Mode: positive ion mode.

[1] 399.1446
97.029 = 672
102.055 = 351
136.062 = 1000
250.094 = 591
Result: [M+H]+ of S-adenosyl-L-methionine (C15H22N6O5S); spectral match. C(C[S+](C)CC1OC(n2cnc3c(N)ncnc32)C(O)C1O)C(N)C(=O)[O-]. It comes off at 40 s.
Fragment ions: 97.029: C5H5O2+; 102.055: C4H8NO2+; 136.062: C5H6N5+ protonated adenine; 250.094: C10H12N5O3+ (*CC1OC(n2cnc3c(N)ncnc32)C(O)C1O)

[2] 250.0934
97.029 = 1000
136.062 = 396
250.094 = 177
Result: Ion formula C10H12N5O3+; adduct and structure open. May be an in-source fragment. It comes off at 41 s.
Fragment ions: 97.029: C5H5O2+ (C5H7N5O lost); 136.062: C5H6N5+ (C5H6O3 lost); 250.094: C10H12N5O3+ precursor

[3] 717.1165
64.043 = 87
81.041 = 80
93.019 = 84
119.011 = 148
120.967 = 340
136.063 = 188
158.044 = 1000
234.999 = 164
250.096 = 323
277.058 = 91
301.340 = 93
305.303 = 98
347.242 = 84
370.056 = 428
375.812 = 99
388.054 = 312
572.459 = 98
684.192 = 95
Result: Ion formula C20H28N10NaO14P2+; adduct and structure open. Likely class: Purine nucleotides. It comes off at 75 s.
Fragment ions: 158.044: C5H5N5Na+
Structure candidates for C10H14N5O7P [2M+Na]+, most likely first: adenosine 5'-monophosphate, Nc1ncnc2c1ncn2C1OC(COP(=O)(O)O)C(O)C1O (0.30); 3'-AMP, Nc1ncnc2c1ncn2C1OC(CO)C(OP(=O)(O)O)C1O (0.03); none of these (0.67)

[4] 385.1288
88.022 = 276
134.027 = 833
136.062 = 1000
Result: [M+H]+ of C14H20N6O5S: S-adenosylhomocysteine, Nc1ncnc2c1ncn2C1OC(CSCCC(N)C(=O)O)C(O)C1O. It comes off at 207 s.
Fragment ions: 88.022: C3H6NS+; 134.027: C4H8NO2S+ (*SCCC(N)C(=O)O); 136.062: C5H6N5+ protonated adenine
Structure candidates for C14H20N6O5S [M+H]+, most likely first: S-adenosylhomocysteine, Nc1ncnc2c1ncn2C1OC(CSCCC(N)C(=O)O)C(O)C1O (0.91); none of these (0.09)

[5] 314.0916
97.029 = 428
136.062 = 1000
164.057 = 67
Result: [M+H]+ of 5'-Deoxy-5'-(methylsulfinyl)adenosine (C11H15N5O4S); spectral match. CS(=O)CC1OC(n2cnc3c(N)ncnc32)C(O)C1O. It comes off at 225 s.
Fragment ions: 97.029: C5H5O2+; 136.062: C5H6N5+ protonated adenine; 164.057: C6H6N5O+ (C5H10O3S lost)

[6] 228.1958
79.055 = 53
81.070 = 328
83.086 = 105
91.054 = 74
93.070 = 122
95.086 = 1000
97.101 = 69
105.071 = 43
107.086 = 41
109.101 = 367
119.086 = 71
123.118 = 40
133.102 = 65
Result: Ion formula C13H26NO2+; adduct and structure open. It comes off at 557 s.
Fragment ions: 79.055: C6H7+ (C7H19NO2 lost); 81.070: C6H9+ (C7H17NO2 lost); 83.086: C6H11+ (C7H15NO2 lost); 91.054: C7H7+ (C6H19NO2 lost); 93.070: C7H9+ (C6H17NO2 lost); 95.086: C7H11+ (C6H15NO2 lost); 97.101: C7H13+ (C6H13NO2 lost); 105.071: C8H9+ (C5H17NO2 lost); 107.086: C8H11+ (C5H15NO2 lost); 109.101: C8H13+ (C5H13NO2 lost); 119.086: C9H11+ (C4H15NO2 lost); 123.118: C9H15+ (C4H11NO2 lost); 133.102: C10H13+ (C3H13NO2 lost)

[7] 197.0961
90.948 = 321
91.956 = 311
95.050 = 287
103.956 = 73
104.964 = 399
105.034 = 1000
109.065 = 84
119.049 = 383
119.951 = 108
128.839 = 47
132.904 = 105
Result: Ion C14H13O+, likely [M+H]+ of C14H12O; structure open. It comes off at 590 s.
Fragment ions: 95.050: C6H7O+ (C8H6 lost); 105.034: C7H5O+ (C7H8 lost); 109.065: C7H9O+ (C7H4 lost); 119.049: C8H7O+ (C6H6 lost)
Structure candidates for C14H12O [M+H]+, most likely first: 4-Methylbenzophenone, Cc1ccc(C(=O)c2ccccc2)cc1 (0.07); (3-methylphenyl)-phenylmethanone, Cc1cccc(C(=O)c2ccccc2)c1 (0.03); none of these (0.90)

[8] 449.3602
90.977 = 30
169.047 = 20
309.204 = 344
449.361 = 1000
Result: Ion C26H50NaO4+, likely [M+Na]+ of C26H50O4; structure open. Likely class: Fatty Acyls. It comes off at 638 s.
Fragment ions: 169.047: C6H10NaO4+; 309.204: C16H30NaO4+ (C10H20 lost); 449.361: C26H50NaO4+ precursor
Structure candidates for C26H50O4 [M+Na]+, most likely first: bis(8-methylnonyl) hexanedioate, CC(C)CCCCCCCOC(=O)CCCCC(=O)OCCCCCCCC(C)C (0.24); bis(2-propylheptyl) hexanedioate, CCCCCC(CCC)COC(=O)CCCCC(=O)OCC(CCC)CCCCC (0.13); bis(2-ethyloctyl) hexanedioate, CCCCCCC(CC)COC(=O)CCCCC(=O)OCC(CC)CCCCCC (0.05); bis(5-methyl-2-propan-2-ylhexyl) hexanedioate, CC(C)CCC(COC(=O)CCCCC(=O)OCC(CCC(C)C)C(C)C)C(C)C (0.04); none of these (0.54)

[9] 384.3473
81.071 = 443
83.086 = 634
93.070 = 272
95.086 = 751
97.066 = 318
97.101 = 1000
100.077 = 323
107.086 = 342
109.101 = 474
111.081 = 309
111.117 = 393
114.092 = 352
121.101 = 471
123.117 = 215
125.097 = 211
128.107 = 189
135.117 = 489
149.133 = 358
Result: Ion C23H46NO3+, likely [M+H]+ of C23H45NO3; structure open. It comes off at 647 s.
Fragment ions: 81.071: C6H9+; 83.086: C6H11+; 93.070: C7H9+; 95.086: C7H11+; 97.066: C6H9O+; 97.101: C7H13+; 100.077: C5H10NO+; 107.086: C8H11+; 109.101: C8H13+; 111.081: C7H11O+; 111.117: C8H15+; 114.092: C6H12NO+; 121.101: C9H13+; 123.117: C9H15+; 128.107: C7H14NO+; 135.117: C10H15+; 149.133: C11H17+
Structure candidates for C23H45NO3 [M+H]+, most likely first: 23-amino-23-oxotricosanoic acid, NC(=O)CCCCCCCCCCCCCCCCCCCCCC(=O)O (0.13); none of these (0.87)

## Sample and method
Instrument: Thermo Fusion
Sample: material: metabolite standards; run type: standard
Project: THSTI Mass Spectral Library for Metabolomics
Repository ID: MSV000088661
